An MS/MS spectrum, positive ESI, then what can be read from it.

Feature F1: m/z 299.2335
above 25% of base peak | 140.1436 [C9H18N+] / 299.2333 [C16H31N2O3+ (precursor)]
5-25% | 84.0816 [C5H10N+] / 140.0708 [C7H10NO2+]
below 5% | 70.0661 / 86.0971 / 112.0760 / 116.0711 / 154.0869 / 168.0659
Annotation?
C16H31N2O3+; most likely C16H30N2O3 as [M+H]+. No structure assigned. Class: Carboxylic acids and derivatives. (p = 0.96). Elutes at 2.1 min.

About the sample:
Acquired on: Q Exactive Focus
Preparation in this study: UHPLC-HRMS on a Q Exactive Focus in positive ionisation mode.
Run type: medium control
Method: UHPLC-HRMS Q Exactive Focus positive mode
Study: PA M1 PA14 dataset workshop material
